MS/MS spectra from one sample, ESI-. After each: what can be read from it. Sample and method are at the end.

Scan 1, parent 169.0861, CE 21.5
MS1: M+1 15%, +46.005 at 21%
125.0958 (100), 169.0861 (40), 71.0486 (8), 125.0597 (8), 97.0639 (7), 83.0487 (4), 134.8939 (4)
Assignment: No confident match or formula. Retention time: 3.9 min.

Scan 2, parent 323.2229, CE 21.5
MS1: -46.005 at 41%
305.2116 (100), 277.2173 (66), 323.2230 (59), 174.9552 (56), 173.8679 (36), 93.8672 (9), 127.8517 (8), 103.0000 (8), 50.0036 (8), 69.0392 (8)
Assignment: Ion formula C19H31O4-; adduct and structure open. Confidence 0.99. Retention time: 4.1 min.
Peak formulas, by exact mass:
- m/z 277.2173 C18H29O2-
- m/z 305.2116 C19H29O3-
- m/z 323.2230 precursor

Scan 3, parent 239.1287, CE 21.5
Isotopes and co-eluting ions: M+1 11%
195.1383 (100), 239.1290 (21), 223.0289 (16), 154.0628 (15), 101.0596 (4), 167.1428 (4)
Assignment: C13H19O4-; most likely C13H20O4 as [M-H]-. No structure assigned. Confidence 0.96. Retention time: 4.1 min.
Peak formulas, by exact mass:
- m/z 154.0628 C8H10O3-•
- m/z 195.1383 C12H19O2-
- m/z 239.1290 precursor
Ranked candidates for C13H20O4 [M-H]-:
- CC(C)CC(=O)C1=C(O)C(CC(C)C)OC1=O (0.07)
- CC(C)(C)C(=O)C1(O)OC(=O)C=C1C(C)(C)C (in silico) (0.07)
- other (0.86)

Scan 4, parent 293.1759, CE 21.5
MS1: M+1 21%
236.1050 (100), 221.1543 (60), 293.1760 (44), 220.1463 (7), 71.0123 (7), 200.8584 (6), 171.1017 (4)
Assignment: Ion formula C17H25O4-; adduct and structure open. Confidence 1.00. Retention time: 4.3 min.
Peak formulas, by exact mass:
- m/z 221.1543 C14H21O2-
- m/z 236.1050 C13H16O4-•
- m/z 293.1760 precursor

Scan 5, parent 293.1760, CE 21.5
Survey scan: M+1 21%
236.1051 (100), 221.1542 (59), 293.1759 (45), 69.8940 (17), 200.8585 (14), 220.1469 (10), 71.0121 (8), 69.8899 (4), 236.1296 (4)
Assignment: C17H25O4-; most likely C17H26O4 as [M-H]-. No structure assigned. Confidence 0.97. Retention time: 4.4 min.
Peak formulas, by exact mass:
- m/z 221.1542 C14H21O2-
- m/z 236.1051 C13H16O4-•
- m/z 293.1759 precursor
Ranked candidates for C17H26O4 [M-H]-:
- CC(C)(C)C1=CC(O)(CCC(=O)O)C=C(C(C)(C)C)C1=O (0.36)
- CCOC(=O)C1=CC(O)(C(C)(C)C)C(=O)C(C(C)(C)C)=C1 (0.04)
- (3,5-ditert-butyl-4-hydroxyphenyl) 3-hydroxypropanoate, CC(C)(C)c1cc(OC(=O)CCO)cc(C(C)(C)C)c1O (0.04)
- other (0.56)

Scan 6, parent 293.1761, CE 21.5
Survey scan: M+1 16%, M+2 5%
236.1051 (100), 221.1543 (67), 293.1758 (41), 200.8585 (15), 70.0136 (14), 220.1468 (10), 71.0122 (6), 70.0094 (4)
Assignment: C17H25O4-; most likely C17H26O4 as [M-H]-. No structure assigned. Confidence 0.97. Retention time: 4.6 min.
Peak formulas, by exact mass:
- m/z 220.1468 C14H20O2-•
- m/z 221.1543 C14H21O2-
- m/z 236.1051 C13H16O4-•
- m/z 293.1758 precursor
Ranked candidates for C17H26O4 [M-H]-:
- CC(C)(C)C1=CC(O)(CCC(=O)O)C=C(C(C)(C)C)C1=O (0.36)
- CCOC(=O)C1=CC(O)(C(C)(C)C)C(=O)C(C(C)(C)C)=C1 (0.04)
- (3,5-ditert-butyl-4-hydroxyphenyl) 3-hydroxypropanoate, CC(C)(C)c1cc(OC(=O)CCO)cc(C(C)(C)C)c1O (0.04)
- other (0.56)

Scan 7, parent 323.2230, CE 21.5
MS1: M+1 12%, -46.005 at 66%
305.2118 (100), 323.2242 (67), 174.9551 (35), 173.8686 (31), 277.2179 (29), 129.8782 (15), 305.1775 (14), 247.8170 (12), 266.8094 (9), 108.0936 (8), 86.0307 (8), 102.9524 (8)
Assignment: Ion formula C19H31O4-; adduct and structure open. Confidence 0.99. Retention time: 4.6 min.
Peak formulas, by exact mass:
- m/z 277.2179 C18H29O2-
- m/z 305.2118 C19H29O3-
- m/z 323.2242 precursor

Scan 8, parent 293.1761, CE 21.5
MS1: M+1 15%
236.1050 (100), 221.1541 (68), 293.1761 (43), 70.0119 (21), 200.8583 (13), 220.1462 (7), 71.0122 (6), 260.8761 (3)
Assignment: C17H25O4-; most likely C17H26O4 as [M-H]-. No structure assigned. Confidence 0.98. Retention time: 4.8 min.
Peak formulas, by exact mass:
- m/z 221.1541 C14H21O2-
- m/z 236.1050 C13H16O4-•
- m/z 293.1761 precursor
Ranked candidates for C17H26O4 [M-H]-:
- CC(C)(C)C1=CC(O)(CCC(=O)O)C=C(C(C)(C)C)C1=O (0.36)
- CCOC(=O)C1=CC(O)(C(C)(C)C)C(=O)C(C(C)(C)C)=C1 (0.04)
- (3,5-ditert-butyl-4-hydroxyphenyl) 3-hydroxypropanoate, CC(C)(C)c1cc(OC(=O)CCO)cc(C(C)(C)C)c1O (0.04)
- other (0.56)

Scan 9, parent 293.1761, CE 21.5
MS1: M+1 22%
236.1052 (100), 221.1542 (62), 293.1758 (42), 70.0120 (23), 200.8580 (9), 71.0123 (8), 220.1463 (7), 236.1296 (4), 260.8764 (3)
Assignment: C17H25O4-; most likely C17H26O4 as [M-H]-. No structure assigned. Confidence 0.98. Retention time: 5.0 min.
Peak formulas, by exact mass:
- m/z 221.1542 C14H21O2-
- m/z 236.1052 C13H16O4-•
- m/z 293.1758 precursor
Ranked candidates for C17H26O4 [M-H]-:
- CC(C)(C)C1=CC(O)(CCC(=O)O)C=C(C(C)(C)C)C1=O (0.36)
- CCOC(=O)C1=CC(O)(C(C)(C)C)C(=O)C(C(C)(C)C)=C1 (0.04)
- (3,5-ditert-butyl-4-hydroxyphenyl) 3-hydroxypropanoate, CC(C)(C)c1cc(OC(=O)CCO)cc(C(C)(C)C)c1O (0.04)
- other (0.56)

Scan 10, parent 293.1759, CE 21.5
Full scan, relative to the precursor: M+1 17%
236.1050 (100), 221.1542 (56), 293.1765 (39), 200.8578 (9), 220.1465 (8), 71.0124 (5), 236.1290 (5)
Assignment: Ion formula C17H25O4-; adduct and structure open. Confidence 1.00. Retention time: 5.2 min.
Peak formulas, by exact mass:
- m/z 221.1542 C14H21O2-
- m/z 236.1050 C13H16O4-•
- m/z 293.1765 precursor

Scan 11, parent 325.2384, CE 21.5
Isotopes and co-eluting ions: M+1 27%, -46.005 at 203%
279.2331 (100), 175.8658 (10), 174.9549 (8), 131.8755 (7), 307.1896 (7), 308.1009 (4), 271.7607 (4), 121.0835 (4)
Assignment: Ion formula C19H33O4-; adduct and structure open. Confidence 0.95. Retention time: 5.3 min.
Peak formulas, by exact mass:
- m/z 279.2331 C18H31O2-

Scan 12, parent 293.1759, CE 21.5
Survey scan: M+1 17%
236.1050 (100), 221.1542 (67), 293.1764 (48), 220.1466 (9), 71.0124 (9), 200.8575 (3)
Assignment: C17H25O4-; most likely C17H26O4 as [M-H]-. No structure assigned. Confidence 0.99. Retention time: 5.4 min.
Peak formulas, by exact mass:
- m/z 221.1542 C14H21O2-
- m/z 236.1050 C13H16O4-•
- m/z 293.1764 precursor
Ranked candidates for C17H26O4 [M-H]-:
- CC(C)(C)C1=CC(O)(CCC(=O)O)C=C(C(C)(C)C)C1=O (0.37)
- CCOC(=O)C1=CC(O)(C(C)(C)C)C(=O)C(C(C)(C)C)=C1 (0.04)
- (3,5-ditert-butyl-4-hydroxyphenyl) 3-hydroxypropanoate, CC(C)(C)c1cc(OC(=O)CCO)cc(C(C)(C)C)c1O (0.04)
- other (0.55)

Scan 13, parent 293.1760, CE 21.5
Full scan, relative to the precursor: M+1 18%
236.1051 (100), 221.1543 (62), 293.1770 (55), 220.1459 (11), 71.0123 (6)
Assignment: C17H25O4-; most likely C17H26O4 as [M-H]-. No structure assigned. Confidence 0.99. Retention time: 5.6 min.
Peak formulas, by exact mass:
- m/z 220.1459 C14H20O2-•
- m/z 221.1543 C14H21O2-
- m/z 236.1051 C13H16O4-•
- m/z 293.1770 precursor
Ranked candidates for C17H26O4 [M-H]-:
- CC(C)(C)C1=CC(O)(CCC(=O)O)C=C(C(C)(C)C)C1=O (0.37)
- CCOC(=O)C1=CC(O)(C(C)(C)C)C(=O)C(C(C)(C)C)=C1 (0.04)
- (3,5-ditert-butyl-4-hydroxyphenyl) 3-hydroxypropanoate, CC(C)(C)c1cc(OC(=O)CCO)cc(C(C)(C)C)c1O (0.04)
- other (0.55)

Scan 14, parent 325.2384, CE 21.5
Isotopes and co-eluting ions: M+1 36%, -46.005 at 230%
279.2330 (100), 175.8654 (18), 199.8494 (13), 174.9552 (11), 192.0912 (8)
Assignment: Ion formula C19H33O4-; adduct and structure open. Confidence 0.95. Retention time: 5.7 min.
Peak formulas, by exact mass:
- m/z 279.2330 C18H31O2-

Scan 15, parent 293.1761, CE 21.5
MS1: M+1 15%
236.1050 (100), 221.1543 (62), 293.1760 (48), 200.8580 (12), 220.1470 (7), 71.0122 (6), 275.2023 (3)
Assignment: Ion formula C17H25O4-; adduct and structure open. Confidence 1.00. Retention time: 5.7 min.
Peak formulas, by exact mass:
- m/z 221.1543 C14H21O2-
- m/z 236.1050 C13H16O4-•
- m/z 293.1760 precursor

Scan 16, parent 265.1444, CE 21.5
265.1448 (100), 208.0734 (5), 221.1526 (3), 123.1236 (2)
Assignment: Ion formula C15H21O4-; adduct and structure open. Confidence 0.92. Retention time: 5.8 min.
Peak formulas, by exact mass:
- m/z 208.0734 C11H12O4-•
- m/z 265.1448 precursor

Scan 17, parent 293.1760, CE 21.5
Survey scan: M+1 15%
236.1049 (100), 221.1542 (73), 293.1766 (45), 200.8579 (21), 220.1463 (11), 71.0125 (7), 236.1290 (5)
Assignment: C17H25O4-; most likely C17H26O4 as [M-H]-. No structure assigned. Confidence 0.98. Retention time: 5.9 min.
Peak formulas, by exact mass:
- m/z 220.1463 C14H20O2-•
- m/z 221.1542 C14H21O2-
- m/z 236.1049 C13H16O4-•
- m/z 293.1766 precursor
Ranked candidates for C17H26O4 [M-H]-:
- CC(C)(C)C1=CC(O)(CCC(=O)O)C=C(C(C)(C)C)C1=O (0.37)
- CCOC(=O)C1=CC(O)(C(C)(C)C)C(=O)C(C(C)(C)C)=C1 (0.04)
- (3,5-ditert-butyl-4-hydroxyphenyl) 3-hydroxypropanoate, CC(C)(C)c1cc(OC(=O)CCO)cc(C(C)(C)C)c1O (0.04)
- other (0.55)

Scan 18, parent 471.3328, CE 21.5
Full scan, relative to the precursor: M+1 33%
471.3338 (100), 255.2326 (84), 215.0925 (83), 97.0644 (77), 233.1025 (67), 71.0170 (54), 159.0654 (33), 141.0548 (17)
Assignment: Ion formula C26H47O7-; adduct and structure open. Confidence 0.99. Retention time: 6.1 min.
Peak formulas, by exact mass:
- m/z 141.0548 C7H9O3-
- m/z 159.0654 C7H11O4-
- m/z 215.0925 C10H15O5-
- m/z 233.1025 C10H17O6-
- m/z 255.2326 C16H31O2-
- m/z 471.3338 precursor

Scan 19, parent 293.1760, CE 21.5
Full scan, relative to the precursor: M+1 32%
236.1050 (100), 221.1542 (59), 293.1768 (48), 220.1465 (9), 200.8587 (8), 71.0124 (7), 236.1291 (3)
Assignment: C17H25O4-; most likely C17H26O4 as [M-H]-. No structure assigned. Confidence 0.99. Retention time: 6.1 min.
Peak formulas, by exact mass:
- m/z 221.1542 C14H21O2-
- m/z 236.1050 C13H16O4-•
- m/z 293.1768 precursor
Ranked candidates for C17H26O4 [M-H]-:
- CC(C)(C)C1=CC(O)(CCC(=O)O)C=C(C(C)(C)C)C1=O (0.37)
- CCOC(=O)C1=CC(O)(C(C)(C)C)C(=O)C(C(C)(C)C)=C1 (0.04)
- (3,5-ditert-butyl-4-hydroxyphenyl) 3-hydroxypropanoate, CC(C)(C)c1cc(OC(=O)CCO)cc(C(C)(C)C)c1O (0.04)
- other (0.55)

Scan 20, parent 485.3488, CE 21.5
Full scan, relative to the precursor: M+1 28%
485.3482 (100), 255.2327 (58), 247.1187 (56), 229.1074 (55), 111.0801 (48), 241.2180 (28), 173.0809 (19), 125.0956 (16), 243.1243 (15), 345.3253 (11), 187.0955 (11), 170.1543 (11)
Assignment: Ion formula C27H49O7-; adduct and structure open. Confidence 0.99. Retention time: 6.3 min.
Peak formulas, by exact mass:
- m/z 173.0809 C8H13O4-
- m/z 229.1074 C11H17O5-
- m/z 241.2180 C15H29O2-
- m/z 243.1243 C12H19O5-
- m/z 247.1187 C11H19O6-
- m/z 255.2327 C16H31O2-
- m/z 485.3482 precursor

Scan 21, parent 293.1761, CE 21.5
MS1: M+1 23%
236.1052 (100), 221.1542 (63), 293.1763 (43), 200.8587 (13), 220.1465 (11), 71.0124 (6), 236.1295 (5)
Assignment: C17H25O4-; most likely C17H26O4 as [M-H]-. No structure assigned. Confidence 0.98. Retention time: 6.5 min.
Peak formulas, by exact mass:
- m/z 220.1465 C14H20O2-•
- m/z 221.1542 C14H21O2-
- m/z 236.1052 C13H16O4-•
- m/z 293.1763 precursor
Ranked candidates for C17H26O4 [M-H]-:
- CC(C)(C)C1=CC(O)(CCC(=O)O)C=C(C(C)(C)C)C1=O (0.37)
- CCOC(=O)C1=CC(O)(C(C)(C)C)C(=O)C(C(C)(C)C)=C1 (0.04)
- (3,5-ditert-butyl-4-hydroxyphenyl) 3-hydroxypropanoate, CC(C)(C)c1cc(OC(=O)CCO)cc(C(C)(C)C)c1O (0.04)
- other (0.55)

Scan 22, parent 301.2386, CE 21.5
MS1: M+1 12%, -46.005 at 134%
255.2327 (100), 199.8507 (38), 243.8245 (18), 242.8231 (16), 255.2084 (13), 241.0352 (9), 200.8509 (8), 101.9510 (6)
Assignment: Ion formula C17H33O4-; adduct and structure open. Confidence 0.99. Retention time: 6.6 min.
Peak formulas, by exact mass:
- m/z 255.2327 C16H31O2-

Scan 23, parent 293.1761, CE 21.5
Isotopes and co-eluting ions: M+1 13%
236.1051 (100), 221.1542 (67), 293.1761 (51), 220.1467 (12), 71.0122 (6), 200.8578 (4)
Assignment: Ion formula C17H25O4-; adduct and structure open. Confidence 1.00. Retention time: 6.7 min.
Peak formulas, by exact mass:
- m/z 220.1467 C14H20O2-•
- m/z 221.1542 C14H21O2-
- m/z 236.1051 C13H16O4-•
- m/z 293.1761 precursor

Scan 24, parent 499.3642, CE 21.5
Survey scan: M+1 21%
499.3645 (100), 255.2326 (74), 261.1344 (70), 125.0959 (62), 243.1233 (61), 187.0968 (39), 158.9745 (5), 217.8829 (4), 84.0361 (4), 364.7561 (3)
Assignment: Ion formula C28H51O7-; adduct and structure open. Likely class: Glycerolipids. Confidence 1.00. Retention time: 6.7 min.
Peak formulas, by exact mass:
- m/z 187.0968 C9H15O4-
- m/z 243.1233 C12H19O5-
- m/z 255.2326 C16H31O2-
- m/z 261.1344 C12H21O6-
- m/z 499.3645 precursor

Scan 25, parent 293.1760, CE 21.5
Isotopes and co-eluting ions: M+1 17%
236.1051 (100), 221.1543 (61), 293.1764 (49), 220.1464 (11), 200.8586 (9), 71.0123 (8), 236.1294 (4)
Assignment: Ion formula C17H25O4-; adduct and structure open. Confidence 1.00. Retention time: 6.9 min.
Peak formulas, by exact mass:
- m/z 220.1464 C14H20O2-•
- m/z 221.1543 C14H21O2-
- m/z 236.1051 C13H16O4-•
- m/z 293.1764 precursor

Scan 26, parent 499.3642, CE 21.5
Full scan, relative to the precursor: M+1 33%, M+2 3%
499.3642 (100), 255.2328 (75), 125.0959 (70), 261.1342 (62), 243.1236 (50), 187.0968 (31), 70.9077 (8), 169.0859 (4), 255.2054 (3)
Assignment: Ion formula C28H51O7-; adduct and structure open. Confidence 1.00. Retention time: 6.9 min.
Peak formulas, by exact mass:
- m/z 187.0968 C9H15O4-
- m/z 243.1236 C12H19O5-
- m/z 255.2328 C16H31O2-
- m/z 261.1342 C12H21O6-
- m/z 499.3642 precursor

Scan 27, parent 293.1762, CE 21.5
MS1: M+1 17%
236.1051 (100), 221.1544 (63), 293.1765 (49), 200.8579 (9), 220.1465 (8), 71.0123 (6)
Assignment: Ion formula C17H25O4-; adduct and structure open. Confidence 1.00. Retention time: 7.0 min.
Peak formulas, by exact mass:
- m/z 221.1544 C14H21O2-
- m/z 236.1051 C13H16O4-•
- m/z 293.1765 precursor

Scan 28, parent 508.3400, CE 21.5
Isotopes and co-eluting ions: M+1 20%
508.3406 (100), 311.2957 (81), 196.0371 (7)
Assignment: lysophosphatidylethanolamine; LPE 20:0; C25H52NO7P; [M-H]-. Retention time: 7.1 min.
Peak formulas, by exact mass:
- m/z 196.0371 C5H11NO5P-
- m/z 311.2957 C20H39O2-
- m/z 508.3406 precursor

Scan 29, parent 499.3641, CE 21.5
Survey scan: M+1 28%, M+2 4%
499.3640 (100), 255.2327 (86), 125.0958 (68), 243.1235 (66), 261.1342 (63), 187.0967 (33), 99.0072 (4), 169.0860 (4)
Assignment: Ion formula C28H51O7-; adduct and structure open. Confidence 1.00. Retention time: 7.1 min.
Peak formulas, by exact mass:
- m/z 169.0860 C9H13O3-
- m/z 187.0967 C9H15O4-
- m/z 243.1235 C12H19O5-
- m/z 255.2327 C16H31O2-
- m/z 261.1342 C12H21O6-
- m/z 499.3640 precursor

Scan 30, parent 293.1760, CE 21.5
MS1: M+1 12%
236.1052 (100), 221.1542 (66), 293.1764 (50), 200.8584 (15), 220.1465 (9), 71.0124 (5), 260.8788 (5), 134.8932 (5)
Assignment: C17H25O4-; most likely C17H26O4 as [M-H]-. No structure assigned. Confidence 0.99. Retention time: 7.2 min.
Peak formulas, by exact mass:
- m/z 221.1542 C14H21O2-
- m/z 236.1052 C13H16O4-•
- m/z 293.1764 precursor
Ranked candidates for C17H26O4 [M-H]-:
- CC(C)(C)C1=CC(O)(CCC(=O)O)C=C(C(C)(C)C)C1=O (0.37)
- CCOC(=O)C1=CC(O)(C(C)(C)C)C(=O)C(C(C)(C)C)=C1 (0.04)
- (3,5-ditert-butyl-4-hydroxyphenyl) 3-hydroxypropanoate, CC(C)(C)c1cc(OC(=O)CCO)cc(C(C)(C)C)c1O (0.04)
- other (0.55)

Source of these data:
Organism: Solanum lycopersicum
Acquired on: Thermo Q Exactive Plus Orbitrap
Extract: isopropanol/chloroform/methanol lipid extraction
Method: C30 reversed phase, negative mode
Treatment: hypoxia (48 h waterlogging)
Strain: Moneymaker
Material: roots
This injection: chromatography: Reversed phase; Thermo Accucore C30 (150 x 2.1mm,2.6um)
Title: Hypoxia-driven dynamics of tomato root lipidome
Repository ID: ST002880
